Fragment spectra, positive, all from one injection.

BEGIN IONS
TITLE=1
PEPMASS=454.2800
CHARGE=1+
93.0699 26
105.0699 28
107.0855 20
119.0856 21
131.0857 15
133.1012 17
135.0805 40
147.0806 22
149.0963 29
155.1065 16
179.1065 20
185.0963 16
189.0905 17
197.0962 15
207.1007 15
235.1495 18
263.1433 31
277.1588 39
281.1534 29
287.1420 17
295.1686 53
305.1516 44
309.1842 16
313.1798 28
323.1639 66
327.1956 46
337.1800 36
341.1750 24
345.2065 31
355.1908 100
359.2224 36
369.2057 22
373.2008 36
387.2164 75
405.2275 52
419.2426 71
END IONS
C24H40NO7+; most likely C24H36O7 as [M+NH4]+. No structure assigned. Confidence 0.98. Observed at 614 s.
Assigned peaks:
419.2426 = C24H35O6+ loss of H2O + NH3
405.2275 = C23H33O6+ loss of CH7NO
387.2164 = C23H31O5+ loss of CH9NO2
373.2008 = C22H29O5+ loss of C2H11NO2
369.2057 = C23H29O4+ loss of CH11NO3
359.2224 = C22H31O4+ loss of C2H9NO3
355.1908 = C22H27O4+ loss of C2H13NO3
345.2065 = C21H29O4+ loss of C3H11NO3
341.1750 = C21H25O4+ loss of C3H15NO3
337.1800 = C22H25O3+ loss of C2H15NO4
327.1956 = C21H27O3+ loss of C3H13NO4
323.1639 = C21H23O3+ loss of C3H17NO4
309.1842 = C21H25O2+ loss of C3H15NO5
197.0962 = C14H13O+
189.0905 = C12H13O2+
185.0963 = C13H13O+
179.1065 = C11H15O2+
155.1065 = C9H15O2+
149.0963 = C10H13O+
147.0806 = C10H11O+
135.0805 = C9H11O+
133.1012 = C10H13+
131.0857 = C10H11+
119.0856 = C9H11+
107.0855 = C8H11+
105.0699 = C8H9+
93.0699 = C7H9+

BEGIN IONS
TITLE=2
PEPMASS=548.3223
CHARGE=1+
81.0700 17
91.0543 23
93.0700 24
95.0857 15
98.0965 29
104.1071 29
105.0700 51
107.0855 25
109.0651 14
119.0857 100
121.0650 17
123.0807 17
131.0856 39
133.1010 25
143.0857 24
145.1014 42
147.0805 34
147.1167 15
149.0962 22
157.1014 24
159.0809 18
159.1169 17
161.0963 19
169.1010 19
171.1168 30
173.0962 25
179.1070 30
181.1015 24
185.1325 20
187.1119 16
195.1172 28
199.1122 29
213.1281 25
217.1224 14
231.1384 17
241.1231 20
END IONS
Ion formula C30H46NO8+; adduct and structure open. Confidence 0.98. Observed at 596 s.
Assigned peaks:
241.1231 = C16H17O2+
231.1384 = C15H19O2+
217.1224 = C14H17O2+
213.1281 = C15H17O+
199.1122 = C14H15O+
195.1172 = C15H15+
187.1119 = C13H15O+
185.1325 = C14H17+
181.1015 = C14H13+
179.1070 = C11H15O2+
173.0962 = C12H13O+
171.1168 = C13H15+
169.1010 = C13H13+
161.0963 = C11H13O+
159.1169 = C12H15+
159.0809 = C11H11O+
157.1014 = C12H13+
149.0962 = C10H13O+
147.1167 = C11H15+
147.0805 = C10H11O+
145.1014 = C11H13+
143.0857 = C11H11+
133.1010 = C10H13+
131.0856 = C10H11+
123.0807 = C8H11O+
121.0650 = C8H9O+
119.0857 = C9H11+
109.0651 = C7H9O+
107.0855 = C8H11+
105.0700 = C8H9+
95.0857 = C7H11+
93.0700 = C7H9+
91.0543 = C7H7+
81.0700 = C6H9+

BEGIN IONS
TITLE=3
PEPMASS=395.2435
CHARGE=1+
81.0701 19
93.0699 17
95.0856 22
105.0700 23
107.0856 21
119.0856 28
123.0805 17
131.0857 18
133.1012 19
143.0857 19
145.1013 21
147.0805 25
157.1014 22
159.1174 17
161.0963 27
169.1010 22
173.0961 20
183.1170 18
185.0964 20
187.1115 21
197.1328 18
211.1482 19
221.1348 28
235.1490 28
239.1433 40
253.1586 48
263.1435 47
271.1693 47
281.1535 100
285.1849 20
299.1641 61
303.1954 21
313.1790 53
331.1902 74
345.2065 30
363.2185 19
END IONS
C22H35O6+; most likely C22H34O6 as [M+H]+. No structure assigned. Confidence 0.94. Observed at 582 s.
Assigned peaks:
345.2065 = C21H29O4+ loss of CH6O2
331.1902 = C20H27O4+ loss of C2H8O2
313.1790 = C20H25O3+ loss of C2H10O3
303.1954 = C19H27O3+ loss of C3H8O3
299.1641 = C19H23O3+ loss of C3H12O3
285.1849 = C19H25O2+ loss of C3H10O4
281.1535 = C19H21O2+ loss of C3H14O4
263.1435 = C19H19O+ loss of C3H16O5
211.1482 = C16H19+ loss of C6H16O6
197.1328 = C15H17+ loss of C7H18O6
187.1115 = C13H15O+
185.0964 = C13H13O+
183.1170 = C14H15+
173.0961 = C12H13O+
169.1010 = C13H13+
161.0963 = C11H13O+
159.1174 = C12H15+
157.1014 = C12H13+
147.0805 = C10H11O+
145.1013 = C11H13+
143.0857 = C11H11+
133.1012 = C10H13+
131.0857 = C10H11+
123.0805 = C8H11O+
119.0856 = C9H11+
107.0856 = C8H11+
105.0700 = C8H9+
95.0856 = C7H11+
93.0699 = C7H9+
81.0701 = C6H9+

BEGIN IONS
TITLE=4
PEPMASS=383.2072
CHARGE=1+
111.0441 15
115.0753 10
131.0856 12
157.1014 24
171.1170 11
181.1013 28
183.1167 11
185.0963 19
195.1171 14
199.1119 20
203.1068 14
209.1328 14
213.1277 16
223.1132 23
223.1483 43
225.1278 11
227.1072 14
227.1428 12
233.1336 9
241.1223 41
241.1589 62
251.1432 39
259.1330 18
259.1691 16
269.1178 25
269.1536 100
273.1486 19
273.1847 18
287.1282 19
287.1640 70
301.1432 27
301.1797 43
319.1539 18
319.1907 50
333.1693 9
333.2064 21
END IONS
C20H31O7+; most likely C20H30O7 as [M+H]+. No structure assigned. Confidence 0.95. Observed at 573 s.
Assigned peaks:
333.1693 = C19H25O5+ loss of CH6O2
319.1907 = C19H27O4+ loss of CH2O2 + H2O
319.1539 = C18H23O5+ loss of C2H8O2
301.1797 = C19H25O3+ loss of CH6O4
301.1432 = C18H21O4+ loss of C2H10O3
287.1640 = C18H23O3+ loss of C2H8O4
287.1282 = C17H19O4+ loss of C3H12O3
273.1847 = C18H25O2+ loss of C2H6O5
273.1486 = C17H21O3+ loss of C3H10O4
269.1536 = C18H21O2+ loss of C2H10O5
269.1178 = C17H17O3+ loss of C3H14O4
259.1691 = C17H23O2+ loss of C3H8O5
251.1432 = C18H19O+ loss of C2H12O6
241.1589 = C17H21O+ loss of C3H10O6
233.1336 = C18H17+ loss of C2H14O7
223.1483 = C17H19+ loss of C3H12O7
209.1328 = C16H17+ loss of C4H14O7
203.1068 = C13H15O2+ loss of C7H16O5
199.1119 = C14H15O+ loss of C6H16O6
195.1171 = C15H15+ loss of C5H16O7
185.0963 = C13H13O+ loss of C7H18O6
183.1167 = C14H15+
181.1013 = C14H13+
171.1170 = C13H15+
157.1014 = C12H13+
131.0856 = C10H11+
115.0753 = C6H11O2+
111.0441 = C6H7O2+

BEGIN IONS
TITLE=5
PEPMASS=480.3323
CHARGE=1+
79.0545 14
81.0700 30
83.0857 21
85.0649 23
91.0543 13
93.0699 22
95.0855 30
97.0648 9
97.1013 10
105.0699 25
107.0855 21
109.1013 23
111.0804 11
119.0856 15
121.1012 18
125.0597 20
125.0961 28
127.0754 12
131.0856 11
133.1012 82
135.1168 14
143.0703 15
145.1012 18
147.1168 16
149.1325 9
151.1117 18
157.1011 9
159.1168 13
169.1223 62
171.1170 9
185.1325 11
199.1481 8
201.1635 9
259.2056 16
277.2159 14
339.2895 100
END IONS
Ion formula C27H46NO6+; adduct and structure open. Confidence 1.00. Observed at 610 s.
Assigned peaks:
339.2895 = C21H39O3+ loss of C6H7NO3
277.2159 = C18H29O2+
259.2056 = C18H27O+
201.1635 = C15H21+
199.1481 = C15H19+
185.1325 = C14H17+
171.1170 = C13H15+
169.1223 = C10H17O2+
159.1168 = C12H15+
157.1011 = C12H13+
151.1117 = C10H15O+
149.1325 = C11H17+
147.1168 = C11H15+
145.1012 = C11H13+
143.0703 = C7H11O3+
135.1168 = C10H15+
133.1012 = C10H13+
131.0856 = C10H11+
127.0754 = C7H11O2+
125.0961 = C8H13O+
125.0597 = C7H9O2+
121.1012 = C9H13+
119.0856 = C9H11+
111.0804 = C7H11O+
109.1013 = C8H13+
107.0855 = C8H11+
105.0699 = C8H9+
97.1013 = C7H13+
97.0648 = C6H9O+
95.0855 = C7H11+
93.0699 = C7H9+
91.0543 = C7H7+
85.0649 = C5H9O+
83.0857 = C6H11+
81.0700 = C6H9+
79.0545 = C6H7+

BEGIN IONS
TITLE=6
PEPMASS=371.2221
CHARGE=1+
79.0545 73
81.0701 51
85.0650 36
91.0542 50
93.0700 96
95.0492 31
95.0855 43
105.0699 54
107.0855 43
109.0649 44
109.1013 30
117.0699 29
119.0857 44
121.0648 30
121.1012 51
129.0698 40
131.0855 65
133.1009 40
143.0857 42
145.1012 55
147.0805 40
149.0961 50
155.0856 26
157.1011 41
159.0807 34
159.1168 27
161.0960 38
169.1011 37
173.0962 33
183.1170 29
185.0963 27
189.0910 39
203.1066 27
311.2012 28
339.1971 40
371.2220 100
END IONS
Ion formula C23H31O4+; adduct and structure open. Confidence 0.99. Observed at 615 s.
Assigned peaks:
371.2220 = C23H31O4+ (precursor)
311.2012 = C21H27O2+ loss of C2H4O2
203.1066 = C13H15O2+ loss of C10H16O2
189.0910 = C12H13O2+ loss of C11H18O2
185.0963 = C13H13O+ loss of C10H18O3
183.1170 = C14H15+ loss of C9H16O4
173.0962 = C12H13O+ loss of C11H18O3
169.1011 = C13H13+
161.0960 = C11H13O+
159.1168 = C12H15+
159.0807 = C11H11O+
157.1011 = C12H13+
155.0856 = C12H11+
149.0961 = C10H13O+
147.0805 = C10H11O+
145.1012 = C11H13+
143.0857 = C11H11+
133.1009 = C10H13+
131.0855 = C10H11+
129.0698 = C10H9+
121.1012 = C9H13+
121.0648 = C8H9O+
119.0857 = C9H11+
117.0699 = C9H9+
109.1013 = C8H13+
109.0649 = C7H9O+
107.0855 = C8H11+
105.0699 = C8H9+
95.0855 = C7H11+
95.0492 = C6H7O+
93.0700 = C7H9+
91.0542 = C7H7+
85.0650 = C5H9O+
81.0701 = C6H9+
79.0545 = C6H7+

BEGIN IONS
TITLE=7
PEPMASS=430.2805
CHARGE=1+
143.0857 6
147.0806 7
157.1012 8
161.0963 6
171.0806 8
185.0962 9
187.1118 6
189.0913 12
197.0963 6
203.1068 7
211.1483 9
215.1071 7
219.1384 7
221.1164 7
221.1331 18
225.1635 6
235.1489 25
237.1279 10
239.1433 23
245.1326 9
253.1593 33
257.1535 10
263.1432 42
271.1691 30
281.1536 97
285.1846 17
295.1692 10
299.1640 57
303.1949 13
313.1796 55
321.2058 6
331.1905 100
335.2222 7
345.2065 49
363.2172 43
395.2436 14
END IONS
C22H40NO7+; most likely C22H36O7 as [M+NH4]+. No structure assigned. Confidence 1.00. Observed at 574 s.
Assigned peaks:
395.2436 = C22H35O6+ loss of H2O + NH3
363.2172 = C21H31O5+ loss of CH9NO2
345.2065 = C21H29O4+ loss of CH11NO3
335.2222 = C20H31O4+ loss of C2H9NO3
331.1905 = C20H27O4+ loss of C2H13NO3
321.2058 = C19H29O4+ loss of C3H11NO3
313.1796 = C20H25O3+ loss of C2H15NO4
303.1949 = C19H27O3+ loss of C3H13NO4
299.1640 = C19H23O3+ loss of C3H17NO4
285.1846 = C19H25O2+ loss of C3H15NO5
235.1489 = C18H19+ loss of C4H21NO7
225.1635 = C17H21+
221.1331 = C17H17+
221.1164 = C13H17O3+
219.1384 = C14H19O2+
215.1071 = C14H15O2+
211.1483 = C16H19+
203.1068 = C13H15O2+
197.0963 = C14H13O+
189.0913 = C12H13O2+
187.1118 = C13H15O+
185.0962 = C13H13O+
171.0806 = C12H11O+
161.0963 = C11H13O+
157.1012 = C12H13+
147.0806 = C10H11O+
143.0857 = C11H11+

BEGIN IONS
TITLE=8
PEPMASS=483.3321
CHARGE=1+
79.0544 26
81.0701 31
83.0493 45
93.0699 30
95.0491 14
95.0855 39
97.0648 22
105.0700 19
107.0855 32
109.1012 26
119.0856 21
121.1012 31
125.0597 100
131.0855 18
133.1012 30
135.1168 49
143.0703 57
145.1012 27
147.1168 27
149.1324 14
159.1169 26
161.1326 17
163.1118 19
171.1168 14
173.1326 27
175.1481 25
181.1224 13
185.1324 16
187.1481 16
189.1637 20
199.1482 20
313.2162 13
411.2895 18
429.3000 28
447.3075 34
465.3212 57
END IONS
Ion formula C27H47O7+; adduct and structure open. Confidence 0.99. Observed at 610 s.
Assigned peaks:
465.3212 = C27H45O6+ loss of H2O
429.3000 = C27H41O4+ loss of 3 H2O
411.2895 = C27H39O3+ loss of H8O4
199.1482 = C15H19+
189.1637 = C14H21+
187.1481 = C14H19+
185.1324 = C14H17+
181.1224 = C11H17O2+
175.1481 = C13H19+
173.1326 = C13H17+
171.1168 = C13H15+
163.1118 = C11H15O+
161.1326 = C12H17+
159.1169 = C12H15+
149.1324 = C11H17+
147.1168 = C11H15+
145.1012 = C11H13+
143.0703 = C7H11O3+
135.1168 = C10H15+
133.1012 = C10H13+
131.0855 = C10H11+
125.0597 = C7H9O2+
121.1012 = C9H13+
119.0856 = C9H11+
109.1012 = C8H13+
107.0855 = C8H11+
105.0700 = C8H9+
97.0648 = C6H9O+
95.0855 = C7H11+
95.0491 = C6H7O+
93.0699 = C7H9+
83.0493 = C5H7O+
81.0701 = C6H9+
79.0544 = C6H7+

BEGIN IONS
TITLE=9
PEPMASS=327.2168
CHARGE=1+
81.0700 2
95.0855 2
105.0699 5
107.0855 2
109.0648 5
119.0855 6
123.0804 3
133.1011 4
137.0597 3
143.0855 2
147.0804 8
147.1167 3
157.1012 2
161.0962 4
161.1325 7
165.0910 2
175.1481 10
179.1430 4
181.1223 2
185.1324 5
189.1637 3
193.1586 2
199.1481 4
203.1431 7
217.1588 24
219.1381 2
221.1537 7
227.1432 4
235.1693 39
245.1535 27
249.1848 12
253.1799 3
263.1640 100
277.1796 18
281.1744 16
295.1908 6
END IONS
C18H31O5+; most likely C18H30O5 as [M+H]+. No structure assigned. Confidence 0.95. Observed at 612 s.
Assigned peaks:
295.1908 = C17H27O4+ loss of CH4O
281.1744 = C16H25O4+ loss of C2H6O
277.1796 = C17H25O3+ loss of CH6O2
263.1640 = C16H23O3+ loss of C2H8O2
249.1848 = C16H25O2+ loss of C2H6O3
245.1535 = C16H21O2+ loss of C2H10O3
235.1693 = C15H23O2+ loss of C3H8O3
227.1432 = C16H19O+ loss of C2H12O4
221.1537 = C14H21O2+ loss of C4H10O3
217.1588 = C15H21O+ loss of C3H10O4
199.1481 = C15H19+ loss of C3H12O5
179.1430 = C12H19O+ loss of C6H12O4
175.1481 = C13H19+ loss of C5H12O5
161.1325 = C12H17+ loss of C6H14O5
161.0962 = C11H13O+ loss of C7H18O4
147.0804 = C10H11O+ loss of C8H20O4
119.0855 = C9H11+
109.0648 = C7H9O+
105.0699 = C8H9+

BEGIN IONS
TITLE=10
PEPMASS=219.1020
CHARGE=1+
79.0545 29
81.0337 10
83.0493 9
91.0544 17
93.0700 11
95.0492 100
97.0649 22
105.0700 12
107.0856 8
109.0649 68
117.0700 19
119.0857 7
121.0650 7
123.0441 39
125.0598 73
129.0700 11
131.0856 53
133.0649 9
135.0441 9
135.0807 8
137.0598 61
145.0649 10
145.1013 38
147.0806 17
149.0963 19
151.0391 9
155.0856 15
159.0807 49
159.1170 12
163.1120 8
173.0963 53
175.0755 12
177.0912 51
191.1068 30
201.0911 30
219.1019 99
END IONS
Ion formula C13H15O3+; adduct and structure open. Confidence 0.99. Observed at 585 s.
Assigned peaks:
219.1019 = C13H15O3+ (precursor)
201.0911 = C13H13O2+ loss of H2O
191.1068 = C12H15O2+ loss of CO
177.0912 = C11H13O2+ loss of C2H2O
175.0755 = C11H11O2+ loss of C2H4O
173.0963 = C12H13O+ loss of CH2O2
163.1120 = C11H15O+ loss of C2O2
159.0807 = C11H11O+ loss of C2H4O2
155.0856 = C12H11+ loss of CH2O2 + H2O
151.0391 = C8H7O3+ loss of C5H8
149.0963 = C10H13O+ loss of C3H2O2
147.0806 = C10H11O+ loss of C3H4O2
145.1013 = C11H13+ loss of C2H2O3
145.0649 = C10H9O+ loss of C3H6O2
137.0598 = C8H9O2+ loss of C5H6O
135.0807 = C9H11O+ loss of C4H4O2
135.0441 = C8H7O2+ loss of C5H8O
133.0649 = C9H9O+ loss of C4H6O2
131.0856 = C10H11+ loss of C3H4O3
129.0700 = C10H9+ loss of C3H6O3
125.0598 = C7H9O2+ loss of C6H6O
123.0441 = C7H7O2+ loss of C6H8O
121.0650 = C8H9O+ loss of C5H6O2
119.0857 = C9H11+ loss of C4H4O3
117.0700 = C9H9+ loss of C4H6O3
109.0649 = C7H9O+ loss of C6H6O2
107.0856 = C8H11+ loss of C5H4O3
105.0700 = C8H9+ loss of C5H6O3
97.0649 = C6H9O+ loss of C7H6O2
95.0492 = C6H7O+ loss of C7H8O2
93.0700 = C7H9+ loss of C6H6O3
91.0544 = C7H7+ loss of C6H8O3
83.0493 = C5H7O+ loss of C8H8O2
81.0337 = C5H5O+ loss of C8H10O2
79.0545 = C6H7+ loss of C7H8O3

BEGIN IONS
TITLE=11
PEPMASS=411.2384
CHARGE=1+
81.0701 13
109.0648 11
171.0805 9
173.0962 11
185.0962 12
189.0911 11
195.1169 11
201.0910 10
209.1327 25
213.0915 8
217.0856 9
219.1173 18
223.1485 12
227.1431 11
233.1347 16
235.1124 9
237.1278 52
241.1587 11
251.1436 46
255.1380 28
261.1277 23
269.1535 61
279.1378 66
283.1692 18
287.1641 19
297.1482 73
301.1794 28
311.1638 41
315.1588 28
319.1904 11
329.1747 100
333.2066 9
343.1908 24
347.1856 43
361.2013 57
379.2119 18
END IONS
C22H35O7+; most likely C22H34O7 as [M+H]+. No structure assigned. Confidence 0.98. Observed at 586 s.
Assigned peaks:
379.2119 = C21H31O6+ loss of CH4O
361.2013 = C21H29O5+ loss of CH6O2
347.1856 = C20H27O5+ loss of C2H8O2
343.1908 = C21H27O4+ loss of CH8O3
333.2066 = C20H29O4+ loss of C2H6O3
329.1747 = C20H25O4+ loss of C2H10O3
319.1904 = C19H27O4+ loss of C3H8O3
315.1588 = C19H23O4+ loss of C3H12O3
311.1638 = C20H23O3+ loss of C2H12O4
301.1794 = C19H25O3+ loss of C3H10O4
297.1482 = C19H21O3+ loss of C3H14O4
283.1692 = C19H23O2+ loss of C3H12O5
279.1378 = C19H19O2+ loss of C3H16O5
223.1485 = C17H19+ loss of C5H16O7
219.1173 = C17H15+ loss of C5H20O7
217.0856 = C13H13O3+ loss of C9H22O4
213.0915 = C14H13O2+ loss of C8H22O5
209.1327 = C16H17+
201.0910 = C13H13O2+
195.1169 = C15H15+
189.0911 = C12H13O2+
185.0962 = C13H13O+
173.0962 = C12H13O+
171.0805 = C12H11O+
109.0648 = C7H9O+
81.0701 = C6H9+

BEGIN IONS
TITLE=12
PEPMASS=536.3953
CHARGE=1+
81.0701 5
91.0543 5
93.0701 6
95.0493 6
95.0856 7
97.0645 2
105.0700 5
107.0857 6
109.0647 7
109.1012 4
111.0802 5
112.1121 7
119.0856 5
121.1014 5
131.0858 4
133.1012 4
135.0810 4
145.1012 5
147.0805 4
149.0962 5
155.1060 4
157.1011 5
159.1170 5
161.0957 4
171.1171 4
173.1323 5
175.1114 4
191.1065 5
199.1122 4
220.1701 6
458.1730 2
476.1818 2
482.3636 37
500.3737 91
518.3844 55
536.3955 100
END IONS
C31H54NO6+; most likely C31H53NO6 as [M+H]+. No structure assigned. Confidence 0.85. Observed at 577 s.
Assigned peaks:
536.3955 = C31H54NO6+ (precursor)
518.3844 = C31H52NO5+ loss of H2O
500.3737 = C31H50NO4+ loss of 2 H2O
482.3636 = C31H48NO3+ loss of 3 H2O
220.1701 = C14H22NO+
199.1122 = C14H15O+
191.1065 = C12H15O2+
173.1323 = C13H17+
171.1171 = C13H15+
159.1170 = C12H15+
157.1011 = C12H13+
155.1060 = C9H15O2+
149.0962 = C10H13O+
147.0805 = C10H11O+
145.1012 = C11H13+
135.0810 = C9H11O+
133.1012 = C10H13+
131.0858 = C10H11+
121.1014 = C9H13+
119.0856 = C9H11+
112.1121 = C7H14N+
111.0802 = C7H11O+
109.1012 = C8H13+
109.0647 = C7H9O+
107.0857 = C8H11+
105.0700 = C8H9+
95.0856 = C7H11+
95.0493 = C6H7O+
93.0701 = C7H9+
91.0543 = C7H7+
81.0701 = C6H9+

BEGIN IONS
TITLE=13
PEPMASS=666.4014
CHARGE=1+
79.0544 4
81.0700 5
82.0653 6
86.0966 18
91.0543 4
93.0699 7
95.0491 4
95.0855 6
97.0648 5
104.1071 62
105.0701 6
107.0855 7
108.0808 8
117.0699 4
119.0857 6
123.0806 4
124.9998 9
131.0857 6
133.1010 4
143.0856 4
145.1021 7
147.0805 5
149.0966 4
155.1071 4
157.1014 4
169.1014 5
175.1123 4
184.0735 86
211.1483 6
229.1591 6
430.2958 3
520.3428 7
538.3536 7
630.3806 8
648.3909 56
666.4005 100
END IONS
The ion is best explained as C39H56NO8+. Observed at 581 s.
Assigned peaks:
666.4005 = C39H56NO8+ (precursor)
648.3909 = C39H54NO7+ loss of H2O
630.3806 = C39H52NO6+ loss of 2 H2O
538.3536 = C33H48NO5+ loss of C6H8O3
520.3428 = C33H46NO4+ loss of C6H10O4
229.1591 = C16H21O+
211.1483 = C16H19+
184.0735 = C9H12O4+•
175.1123 = C12H15O+
169.1014 = C13H13+
157.1014 = C12H13+
155.1071 = C9H15O2+
149.0966 = C10H13O+
147.0805 = C10H11O+
145.1021 = C11H13+
143.0856 = C11H11+
133.1010 = C10H13+
131.0857 = C10H11+
123.0806 = C8H11O+
119.0857 = C9H11+
117.0699 = C9H9+
108.0808 = C7H10N+
107.0855 = C8H11+
105.0701 = C8H9+
104.1071 = C5H14NO+
97.0648 = C6H9O+
95.0855 = C7H11+
95.0491 = C6H7O+
93.0699 = C7H9+
91.0543 = C7H7+
86.0966 = C5H12N+
82.0653 = C5H8N+
81.0700 = C6H9+
79.0544 = C6H7+

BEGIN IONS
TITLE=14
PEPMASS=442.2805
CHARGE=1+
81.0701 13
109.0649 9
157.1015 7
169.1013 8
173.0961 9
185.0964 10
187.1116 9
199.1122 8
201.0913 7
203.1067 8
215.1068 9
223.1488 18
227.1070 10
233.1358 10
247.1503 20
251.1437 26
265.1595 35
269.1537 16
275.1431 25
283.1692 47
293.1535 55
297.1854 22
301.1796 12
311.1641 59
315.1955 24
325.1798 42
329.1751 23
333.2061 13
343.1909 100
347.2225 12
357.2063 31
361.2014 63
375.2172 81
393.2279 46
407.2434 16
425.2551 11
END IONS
C23H40NO7+; most likely C23H36O7 as [M+NH4]+. No structure assigned. Confidence 0.99. Observed at 599 s.
Assigned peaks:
425.2551 = C23H37O7+ loss of NH3
407.2434 = C23H35O6+ loss of H2O + NH3
393.2279 = C22H33O6+ loss of CH7NO
375.2172 = C22H31O5+ loss of CH9NO2
361.2014 = C21H29O5+ loss of C2H11NO2
357.2063 = C22H29O4+ loss of CH11NO3
347.2225 = C21H31O4+ loss of C2H9NO3
343.1909 = C21H27O4+ loss of C2H13NO3
333.2061 = C20H29O4+ loss of C3H11NO3
329.1751 = C20H25O4+ loss of C3H15NO3
325.1798 = C21H25O3+ loss of C2H15NO4
315.1955 = C20H27O3+ loss of C3H13NO4
311.1641 = C20H23O3+ loss of C3H17NO4
297.1854 = C20H25O2+ loss of C3H15NO5
227.1070 = C15H15O2+
223.1488 = C17H19+
215.1068 = C14H15O2+
203.1067 = C13H15O2+
201.0913 = C13H13O2+
199.1122 = C14H15O+
187.1116 = C13H15O+
185.0964 = C13H13O+
173.0961 = C12H13O+
169.1013 = C13H13+
157.1015 = C12H13+
109.0649 = C7H9O+
81.0701 = C6H9+

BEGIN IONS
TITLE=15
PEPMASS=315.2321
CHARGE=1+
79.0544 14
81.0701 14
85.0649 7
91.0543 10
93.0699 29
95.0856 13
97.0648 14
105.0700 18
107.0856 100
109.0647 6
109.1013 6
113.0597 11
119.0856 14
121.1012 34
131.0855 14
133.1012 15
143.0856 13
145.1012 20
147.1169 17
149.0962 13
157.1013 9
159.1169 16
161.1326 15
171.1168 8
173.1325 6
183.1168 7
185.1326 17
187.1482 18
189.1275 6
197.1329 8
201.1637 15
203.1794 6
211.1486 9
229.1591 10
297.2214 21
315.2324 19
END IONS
Ion formula C21H31O2+; adduct and structure open. Confidence 1.00. Observed at 618 s.
Assigned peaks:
315.2324 = C21H31O2+ (precursor)
297.2214 = C21H29O+ loss of H2O
229.1591 = C16H21O+ loss of C5H10O
211.1486 = C16H19+ loss of C5H12O2
203.1794 = C15H23+ loss of C6H8O2
201.1637 = C15H21+ loss of C6H10O2
197.1329 = C15H17+ loss of C6H14O2
189.1275 = C13H17O+ loss of C8H14O
187.1482 = C14H19+ loss of C7H12O2
185.1326 = C14H17+ loss of C7H14O2
183.1168 = C14H15+ loss of C7H16O2
173.1325 = C13H17+ loss of C8H14O2
171.1168 = C13H15+ loss of C8H16O2
161.1326 = C12H17+ loss of C9H14O2
159.1169 = C12H15+ loss of C9H16O2
157.1013 = C12H13+ loss of C9H18O2
149.0962 = C10H13O+ loss of C11H18O
147.1169 = C11H15+ loss of C10H16O2
145.1012 = C11H13+ loss of C10H18O2
143.0856 = C11H11+ loss of C10H20O2
133.1012 = C10H13+ loss of C11H18O2
131.0855 = C10H11+ loss of C11H20O2
121.1012 = C9H13+ loss of C12H18O2
119.0856 = C9H11+ loss of C12H20O2
113.0597 = C6H9O2+
109.1013 = C8H13+
109.0647 = C7H9O+
107.0856 = C8H11+
105.0700 = C8H9+
97.0648 = C6H9O+
95.0856 = C7H11+
93.0699 = C7H9+
91.0543 = C7H7+
85.0649 = C5H9O+
81.0701 = C6H9+
79.0544 = C6H7+

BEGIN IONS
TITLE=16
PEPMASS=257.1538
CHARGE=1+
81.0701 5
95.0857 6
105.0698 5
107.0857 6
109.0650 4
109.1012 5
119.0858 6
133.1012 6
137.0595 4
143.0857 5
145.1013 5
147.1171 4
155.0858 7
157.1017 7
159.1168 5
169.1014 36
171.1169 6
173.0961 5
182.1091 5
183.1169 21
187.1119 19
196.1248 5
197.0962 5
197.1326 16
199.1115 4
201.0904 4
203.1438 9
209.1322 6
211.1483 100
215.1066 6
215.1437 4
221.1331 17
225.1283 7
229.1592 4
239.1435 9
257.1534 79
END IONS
Ion formula C17H21O2+; adduct and structure open. Confidence 1.00. Observed at 598 s.
Assigned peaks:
257.1534 = C17H21O2+ (precursor)
239.1435 = C17H19O+ loss of H2O
229.1592 = C16H21O+ loss of CO
225.1283 = C16H17O+ loss of CH4O
221.1331 = C17H17+ loss of 2 H2O
215.1437 = C15H19O+ loss of C2H2O
215.1066 = C14H15O2+ loss of C3H6
211.1483 = C16H19+ loss of CH2O2
209.1322 = C16H17+ loss of CH4O2
203.1438 = C14H19O+ loss of C3H2O
197.1326 = C15H17+ loss of C2H4O2
197.0962 = C14H13O+ loss of C3H8O
187.1119 = C13H15O+ loss of C4H6O
183.1169 = C14H15+ loss of C3H6O2
173.0961 = C12H13O+ loss of C5H8O
171.1169 = C13H15+ loss of C4H6O2
169.1014 = C13H13+ loss of C4H8O2
159.1168 = C12H15+ loss of C5H6O2
157.1017 = C12H13+ loss of C5H8O2
155.0858 = C12H11+ loss of C5H10O2
145.1013 = C11H13+ loss of C6H8O2
143.0857 = C11H11+ loss of C6H10O2
137.0595 = C8H9O2+ loss of C9H12
133.1012 = C10H13+ loss of C7H8O2
119.0858 = C9H11+ loss of C8H10O2
109.1012 = C8H13+ loss of C9H8O2
107.0857 = C8H11+ loss of C9H10O2
105.0698 = C8H9+ loss of C9H12O2
95.0857 = C7H11+ loss of C10H10O2
81.0701 = C6H9+ loss of C11H12O2

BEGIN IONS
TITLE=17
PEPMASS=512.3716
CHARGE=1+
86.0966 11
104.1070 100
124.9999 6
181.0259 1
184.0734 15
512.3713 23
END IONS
Ion formula C25H55NO7P+; adduct and structure open. Likely class: Glycerophospholipids. Confidence 0.99. Observed at 609 s.
Assigned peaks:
512.3713 = C25H55NO7P+ (precursor)
184.0734 = C5H15NO4P+
124.9999 = C2H6O4P+
104.1070 = C5H14NO+
86.0966 = C5H12N+

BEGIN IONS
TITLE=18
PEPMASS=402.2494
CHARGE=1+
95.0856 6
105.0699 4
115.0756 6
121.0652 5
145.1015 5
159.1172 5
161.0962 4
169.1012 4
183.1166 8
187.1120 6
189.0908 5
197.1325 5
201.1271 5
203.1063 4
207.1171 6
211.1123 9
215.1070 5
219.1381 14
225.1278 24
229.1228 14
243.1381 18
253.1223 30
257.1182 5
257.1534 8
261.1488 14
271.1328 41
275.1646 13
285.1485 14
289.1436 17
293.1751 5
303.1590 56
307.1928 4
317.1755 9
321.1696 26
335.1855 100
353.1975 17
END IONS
C20H36NO7+; most likely C20H32O7 as [M+NH4]+. No structure assigned. Confidence 0.96. Observed at 594 s.
Assigned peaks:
335.1855 = C19H27O5+ loss of CH9NO2
321.1696 = C18H25O5+ loss of C2H11NO2
317.1755 = C19H25O4+ loss of CH11NO3
303.1590 = C18H23O4+ loss of C2H13NO3
293.1751 = C17H25O4+ loss of C3H11NO3
289.1436 = C17H21O4+ loss of C3H15NO3
285.1485 = C18H21O3+ loss of C2H15NO4
275.1646 = C17H23O3+ loss of C3H13NO4
271.1328 = C17H19O3+ loss of C3H17NO4
257.1534 = C17H21O2+ loss of C3H15NO5
219.1381 = C14H19O2+ loss of C6H17NO5
215.1070 = C14H15O2+ loss of C6H21NO5
211.1123 = C15H15O+ loss of C5H21NO6
207.1171 = C16H15+ loss of C4H21NO7
203.1063 = C13H15O2+ loss of C7H21NO5
201.1271 = C14H17O+
197.1325 = C15H17+
189.0908 = C12H13O2+
187.1120 = C13H15O+
183.1166 = C14H15+
169.1012 = C13H13+
161.0962 = C11H13O+
159.1172 = C12H15+
145.1015 = C11H13+
121.0652 = C8H9O+
115.0756 = C6H11O2+
95.0856 = C7H11+

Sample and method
Source given for the study: environmental samples
Mass spectrometer: Q Exactive
Preparation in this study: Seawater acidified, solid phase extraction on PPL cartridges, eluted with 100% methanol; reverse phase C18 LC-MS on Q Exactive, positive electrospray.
Extract: solid phase extraction (PPL), methanol
Material: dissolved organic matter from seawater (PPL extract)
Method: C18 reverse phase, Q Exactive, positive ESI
Study: Lab ETNP 2017 and 2018
MassIVE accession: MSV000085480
